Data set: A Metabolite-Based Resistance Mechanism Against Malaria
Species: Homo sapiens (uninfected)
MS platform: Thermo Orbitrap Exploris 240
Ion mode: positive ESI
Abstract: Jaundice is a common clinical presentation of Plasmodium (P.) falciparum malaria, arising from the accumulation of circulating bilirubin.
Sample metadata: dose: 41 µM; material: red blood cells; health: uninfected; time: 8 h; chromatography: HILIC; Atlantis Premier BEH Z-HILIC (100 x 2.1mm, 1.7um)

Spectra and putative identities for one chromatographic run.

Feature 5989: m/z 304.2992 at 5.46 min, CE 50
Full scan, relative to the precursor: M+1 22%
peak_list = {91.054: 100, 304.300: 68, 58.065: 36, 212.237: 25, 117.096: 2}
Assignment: [M]+ of C21H38N: Benzododecinium, CCCCCCCCCCCC[N+](C)(C)Cc1ccccc1, or an isomer much like it. Class: Benzene and substituted derivatives. (p = 0.97).
Ranked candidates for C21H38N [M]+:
Benzododecinium, CCCCCCCCCCCC[N+](C)(C)Cc1ccccc1, p=0.97
not listed, p=0.03
Annotated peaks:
58.065: C3H8N+
91.054: C7H7+
212.237: C14H30N+ loss of C7H8
304.300: precursor

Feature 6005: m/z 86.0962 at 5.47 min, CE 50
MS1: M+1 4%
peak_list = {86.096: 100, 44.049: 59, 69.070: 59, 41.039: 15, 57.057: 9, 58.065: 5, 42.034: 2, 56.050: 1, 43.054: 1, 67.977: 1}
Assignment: Ion formula C5H12N+; adduct and structure open. Possibly formed in the source. (p = 1.00).
Annotated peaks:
41.039: C3H5+ loss of C2H7N
44.049: C2H6N+ loss of C3H6
58.065: C3H8N+ loss of C2H4
69.070: C5H9+ loss of NH3
86.096: precursor

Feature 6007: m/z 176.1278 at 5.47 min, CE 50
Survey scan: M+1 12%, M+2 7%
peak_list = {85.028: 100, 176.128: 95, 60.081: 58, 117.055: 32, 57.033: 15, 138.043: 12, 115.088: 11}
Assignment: Ion formula C8H18NO3+; adduct and structure open. (p = 1.00).
Ranked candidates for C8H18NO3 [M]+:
(3-carboxy-2-methoxypropyl)-trimethylazanium, COC(CC(=O)O)C[N+](C)(C)C, p=0.11
[(2R)-2-hydroxy-4-methoxy-4-oxobutyl]-trimethylazanium, COC(=O)CC(O)C[N+](C)(C)C, p=0.04
not listed, p=0.85
Annotated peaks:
57.033: C3H5O+
60.081: C3H10N+
85.028: C4H5O2+ loss of C4H13NO
117.055: C5H9O3+ loss of C3H9N
176.128: precursor

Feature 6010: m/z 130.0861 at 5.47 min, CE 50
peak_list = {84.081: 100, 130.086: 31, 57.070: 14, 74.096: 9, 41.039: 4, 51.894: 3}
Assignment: Ion C6H12NO2+, likely [M+H]+ of C6H11NO2; structure open. (p = 0.91).
Ranked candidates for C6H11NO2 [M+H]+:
cycloleucine, NC1(C(=O)O)CCCC1, p=0.37
not listed, p=0.63
Annotated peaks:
41.039: C3H5+ loss of C3H7NO2
57.070: C4H9+ loss of C2H3NO2
74.096: C4H12N+ loss of C2O2
84.081: C5H10N+ loss of CH2O2
130.086: precursor

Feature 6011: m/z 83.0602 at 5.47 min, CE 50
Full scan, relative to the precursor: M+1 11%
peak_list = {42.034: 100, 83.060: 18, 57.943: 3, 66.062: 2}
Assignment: Ion formula C4H7N2+; adduct and structure open. (p = 1.00).
Annotated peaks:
42.034: C2H4N+ loss of C2H3N
83.060: precursor

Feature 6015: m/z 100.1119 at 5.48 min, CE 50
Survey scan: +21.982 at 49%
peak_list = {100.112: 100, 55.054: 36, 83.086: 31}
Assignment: Ion formula C6H14N+; adduct and structure open. (p = 1.00).
Annotated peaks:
55.054: C4H7+ loss of C2H7N
83.086: C6H11+ loss of NH3
100.112: precursor

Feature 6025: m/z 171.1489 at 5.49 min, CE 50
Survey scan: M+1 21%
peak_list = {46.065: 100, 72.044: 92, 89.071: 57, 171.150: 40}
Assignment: [M+H]+ of C9H18N2O: 3-Cyclohexyl-1,1-dimethylurea, CN(C)C(=O)NC1CCCCC1. Class: Organic carbonic acids and derivatives. (p = 0.90).
Ranked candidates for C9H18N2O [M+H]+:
3-Cyclohexyl-1,1-dimethylurea, CN(C)C(=O)NC1CCCCC1, p=0.90
not listed, p=0.10
Annotated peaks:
46.065: C2H8N+
72.044: C3H6NO+ loss of C6H13N
89.071: C3H9N2O+ loss of C6H10
171.150: precursor

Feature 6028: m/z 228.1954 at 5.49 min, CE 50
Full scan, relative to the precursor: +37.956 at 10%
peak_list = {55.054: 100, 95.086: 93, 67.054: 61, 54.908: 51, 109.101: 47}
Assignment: Ion formula C13H26NO2+; adduct and structure open. (p = 0.99).
Annotated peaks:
55.054: C4H7+
67.054: C5H7+
95.086: C7H11+
109.101: C8H13+

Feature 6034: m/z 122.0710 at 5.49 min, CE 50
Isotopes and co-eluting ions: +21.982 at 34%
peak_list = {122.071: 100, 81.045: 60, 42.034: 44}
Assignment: Ion formula C6H8N3+; adduct and structure open. (p = 0.99).
Annotated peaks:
42.034: C2H4N+ loss of C4H4N2
81.045: C4H5N2+ loss of C2H3N
122.071: precursor

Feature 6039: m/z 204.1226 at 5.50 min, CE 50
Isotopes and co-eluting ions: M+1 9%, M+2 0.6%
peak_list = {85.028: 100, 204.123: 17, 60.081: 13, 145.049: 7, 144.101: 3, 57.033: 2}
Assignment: C9H17NO4, seen as [M+H]+. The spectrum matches Acetylcarnitine, CC(=O)OC(CC(=O)[O-])C[N+](C)(C)C (MSI level 2). In shorthand, CAR 2:0. Isomers are not excluded.
Annotated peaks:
57.033: C3H5O+
60.081: C3H10N+ protonated trimethylamine
85.028: C4H5O2+ acylcarnitine marker
144.101: C7H14NO2+ loss of C2H4O2
145.049: C6H9O4+ loss of C3H9N
204.123: precursor

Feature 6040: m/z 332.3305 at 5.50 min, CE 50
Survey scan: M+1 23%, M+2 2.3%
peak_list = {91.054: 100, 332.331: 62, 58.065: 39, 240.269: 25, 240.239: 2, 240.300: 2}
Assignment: Ion formula C23H42N+; adduct and structure open. (p = 1.00).
Annotated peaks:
58.065: C3H8N+
91.054: C7H7+
240.269: C16H34N+ loss of C7H8
332.331: precursor

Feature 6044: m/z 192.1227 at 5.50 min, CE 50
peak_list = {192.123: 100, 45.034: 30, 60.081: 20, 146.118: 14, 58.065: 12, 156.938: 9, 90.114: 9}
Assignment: Ion formula C8H18NO4+; adduct and structure open. (p = 1.00).
Annotated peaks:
45.034: C2H5O+
58.065: C3H8N+
60.081: C3H10N+
146.118: C7H16NO2+ loss of CH2O2
192.123: precursor

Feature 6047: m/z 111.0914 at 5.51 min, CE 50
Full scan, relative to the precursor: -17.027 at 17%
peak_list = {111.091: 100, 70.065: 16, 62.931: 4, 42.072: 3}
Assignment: Ion formula C6H11N2+; adduct and structure open. (p = 0.99).
Annotated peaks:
70.065: C4H8N+ loss of C2H3N
111.091: precursor

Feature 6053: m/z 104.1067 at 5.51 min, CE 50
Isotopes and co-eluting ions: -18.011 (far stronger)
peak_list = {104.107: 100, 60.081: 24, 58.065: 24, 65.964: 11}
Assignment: Ion formula C5H14NO+; adduct and structure open. (p = 1.00).
Annotated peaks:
58.065: C3H8N+ loss of C2H6O
60.081: C3H10N+ loss of C2H4O
104.107: precursor

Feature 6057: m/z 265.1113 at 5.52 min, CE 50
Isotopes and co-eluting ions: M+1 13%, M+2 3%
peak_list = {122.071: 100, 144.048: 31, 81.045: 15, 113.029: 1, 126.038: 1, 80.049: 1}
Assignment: Putatively Thiamine (C12H17N4OS, [M]+): c1(C[n+]2csc(CCO)c2C)cnc(C)[nH]c1=N.
Annotated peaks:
80.049: C5H6N+
81.045: C4H5N2+
122.071: C6H8N3+
126.038: C6H8NS+
144.048: C6H10NOS+

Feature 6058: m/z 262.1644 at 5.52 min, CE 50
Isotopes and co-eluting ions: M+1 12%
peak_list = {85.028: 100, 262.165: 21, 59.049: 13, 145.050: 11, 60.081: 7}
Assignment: Ion formula C12H24NO5+; adduct and structure open. (p = 1.00).
Annotated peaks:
59.049: C3H7O+
60.081: C3H10N+
85.028: C4H5O2+
145.050: C6H9O4+
262.165: precursor

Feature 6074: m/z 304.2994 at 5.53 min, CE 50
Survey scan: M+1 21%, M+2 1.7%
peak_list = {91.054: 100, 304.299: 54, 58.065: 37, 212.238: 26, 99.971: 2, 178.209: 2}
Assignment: Ion formula C21H38N+; adduct and structure open. (p = 1.00).
Annotated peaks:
58.065: C3H8N+
91.054: C7H7+
212.238: C14H30N+ loss of C7H8
304.299: precursor

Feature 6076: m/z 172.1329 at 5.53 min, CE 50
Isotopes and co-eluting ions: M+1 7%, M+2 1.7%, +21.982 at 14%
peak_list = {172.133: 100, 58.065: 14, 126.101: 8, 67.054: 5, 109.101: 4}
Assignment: Ion formula C9H18NO2+; adduct and structure open. (p = 1.00).
Annotated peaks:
58.065: C3H8N+
67.054: C5H7+
109.101: C8H13+ loss of CH5NO2
172.133: precursor

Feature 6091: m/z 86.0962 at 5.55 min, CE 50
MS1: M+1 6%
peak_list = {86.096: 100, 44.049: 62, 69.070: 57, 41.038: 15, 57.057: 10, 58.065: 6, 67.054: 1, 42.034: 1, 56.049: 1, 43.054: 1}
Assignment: Ion formula C5H12N+; adduct and structure open. Possibly formed in the source. (p = 1.00).
Annotated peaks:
41.038: C3H5+ loss of C2H7N
44.049: C2H6N+ loss of C3H6
58.065: C3H8N+ loss of C2H4
69.070: C5H9+ loss of NH3
86.096: precursor

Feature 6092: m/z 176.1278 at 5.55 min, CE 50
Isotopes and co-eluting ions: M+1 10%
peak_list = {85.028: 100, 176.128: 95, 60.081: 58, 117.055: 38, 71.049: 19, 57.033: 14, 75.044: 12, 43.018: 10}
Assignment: Ion formula C8H18NO3+; adduct and structure open. (p = 1.00).
Annotated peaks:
43.018: C2H3O+
57.033: C3H5O+
60.081: C3H10N+
71.049: C4H7O+
75.044: C3H7O2+
85.028: C4H5O2+ loss of C4H13NO
117.055: C5H9O3+ loss of C3H9N
176.128: precursor

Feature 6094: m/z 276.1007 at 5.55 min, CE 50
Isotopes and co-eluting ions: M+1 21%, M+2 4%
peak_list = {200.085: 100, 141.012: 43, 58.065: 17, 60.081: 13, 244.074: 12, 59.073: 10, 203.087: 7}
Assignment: Formula C10H17N3O4S ([M+H]+), rings plus double bonds: 4. No structure assigned.
Annotated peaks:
58.065: C3H8N+
60.081: C3H10N+
141.012: C5H5N2OS+
200.085: C8H14N3OS+ loss of C2H4O3
244.074: C9H14N3O3S+ loss of CH4O

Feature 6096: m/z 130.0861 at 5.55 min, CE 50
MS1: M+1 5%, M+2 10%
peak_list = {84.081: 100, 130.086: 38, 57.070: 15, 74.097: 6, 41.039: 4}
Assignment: Ion C6H12NO2+, likely [M+H]+ of C6H11NO2; structure open. (p = 1.00).
Annotated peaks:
57.070: C4H9+ loss of C2H3NO2
74.097: C4H12N+ loss of C2O2
84.081: C5H10N+ loss of CH2O2
130.086: precursor

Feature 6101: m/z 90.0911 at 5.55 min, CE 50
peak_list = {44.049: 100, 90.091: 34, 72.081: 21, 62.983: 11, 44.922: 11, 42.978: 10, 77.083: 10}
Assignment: Ion C4H12NO+, likely [M+H]+ of C4H11NO; structure open. (p = 0.96).
Ranked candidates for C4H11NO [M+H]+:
2-(ethylamino)ethanol, CCNCCO, p=0.27
Dimethylethanolamine, CN(C)CCO, p=0.25
3-(methylamino)propan-1-ol, CNCCCO, p=0.05
not listed, p=0.43
Annotated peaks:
44.049: C2H6N+ loss of C2H6O
72.081: C4H10N+ loss of H2O
90.091: precursor

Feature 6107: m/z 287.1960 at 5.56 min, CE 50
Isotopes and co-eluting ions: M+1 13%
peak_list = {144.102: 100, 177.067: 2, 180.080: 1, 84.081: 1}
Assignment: Ion formula C14H27N2O4+; adduct and structure open. (p = 0.95).
Annotated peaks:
144.102: C7H14NO2+

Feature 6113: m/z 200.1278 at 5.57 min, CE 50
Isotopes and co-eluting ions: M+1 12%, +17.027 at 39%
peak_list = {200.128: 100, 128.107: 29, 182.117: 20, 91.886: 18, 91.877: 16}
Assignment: Ion formula C10H18NO3+; adduct and structure open. (p = 0.98).
Annotated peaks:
128.107: C7H14NO+ loss of C3H4O2
182.117: C10H16NO2+ loss of H2O
200.128: precursor

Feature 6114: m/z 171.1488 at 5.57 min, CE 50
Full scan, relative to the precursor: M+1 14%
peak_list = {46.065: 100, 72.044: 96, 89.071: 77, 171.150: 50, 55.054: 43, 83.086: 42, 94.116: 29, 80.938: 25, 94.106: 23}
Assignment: [M+H]+ of C9H18N2O: 3-Cyclohexyl-1,1-dimethylurea, CN(C)C(=O)NC1CCCCC1. (p = 0.91).
Ranked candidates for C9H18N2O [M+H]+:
3-Cyclohexyl-1,1-dimethylurea, CN(C)C(=O)NC1CCCCC1, p=0.91
not listed, p=0.09
Annotated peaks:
46.065: C2H8N+
55.054: C4H7+
72.044: C3H6NO+ loss of C6H13N
83.086: C6H11+ loss of C3H8N2O
89.071: C3H9N2O+ loss of C6H10
171.150: precursor

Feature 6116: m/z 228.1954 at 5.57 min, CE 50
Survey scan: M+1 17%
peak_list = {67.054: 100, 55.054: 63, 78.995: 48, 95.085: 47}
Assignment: Ion formula C13H26NO2+; adduct and structure open. (p = 0.99).
Annotated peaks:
55.054: C4H7+
67.054: C5H7+
95.085: C7H11+

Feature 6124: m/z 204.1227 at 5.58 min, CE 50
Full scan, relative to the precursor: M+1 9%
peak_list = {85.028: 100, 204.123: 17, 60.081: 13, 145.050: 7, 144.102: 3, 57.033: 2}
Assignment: [M+H]+, C9H17NO4, CC(=O)OC(CC(=O)[O-])C[N+](C)(C)C, Acetylcarnitine [level 2].
Annotated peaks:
57.033: C3H5O+
60.081: C3H10N+ protonated trimethylamine
85.028: C4H5O2+ acylcarnitine marker
144.102: C7H14NO2+ loss of C2H4O2
145.050: C6H9O4+ loss of C3H9N
204.123: precursor

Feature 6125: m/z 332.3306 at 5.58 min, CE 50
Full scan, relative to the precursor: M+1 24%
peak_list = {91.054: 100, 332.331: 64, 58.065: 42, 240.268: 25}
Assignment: [M]+ of C23H42N: Benzyl-dimethyl-tetradecylammonium, CCCCCCCCCCCCCC[N+](C)(C)Cc1ccccc1, or an isomer much like it. (p = 0.97).
Ranked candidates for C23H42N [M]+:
Benzyl-dimethyl-tetradecylammonium, CCCCCCCCCCCCCC[N+](C)(C)Cc1ccccc1, p=0.97
not listed, p=0.03
Annotated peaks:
58.065: C3H8N+
91.054: C7H7+
240.268: C16H34N+ loss of C7H8
332.331: precursor

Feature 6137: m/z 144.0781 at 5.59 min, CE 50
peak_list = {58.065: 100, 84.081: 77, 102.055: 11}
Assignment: Ion formula C8H11NNa+; adduct and structure open. Another ion of the same compound would help confirm this. (p = 0.91).
Annotated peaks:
58.065: C3H8N+ loss of C5H3Na
84.081: C5H10N+ loss of C3HNa

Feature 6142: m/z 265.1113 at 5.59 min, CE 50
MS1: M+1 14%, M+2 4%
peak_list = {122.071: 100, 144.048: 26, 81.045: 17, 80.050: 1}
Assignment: Ion formula C12H17N4OS+; adduct and structure open. (p = 1.00).
Annotated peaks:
81.045: C4H5N2+
122.071: C6H8N3+
144.048: C6H10NOS+

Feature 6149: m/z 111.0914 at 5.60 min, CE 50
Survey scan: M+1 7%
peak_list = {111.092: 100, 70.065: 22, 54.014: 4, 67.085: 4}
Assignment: Ion formula C6H11N2+; adduct and structure open. (p = 0.99).
Annotated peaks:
70.065: C4H8N+ loss of C2H3N
111.092: precursor

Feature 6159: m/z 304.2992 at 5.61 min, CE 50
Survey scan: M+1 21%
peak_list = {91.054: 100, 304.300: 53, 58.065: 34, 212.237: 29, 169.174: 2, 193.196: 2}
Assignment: Ion formula C21H38N+; adduct and structure open. Class: Benzene and substituted derivatives. (p = 1.00).
Annotated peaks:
58.065: C3H8N+
91.054: C7H7+
212.237: C14H30N+ loss of C7H8
304.300: precursor
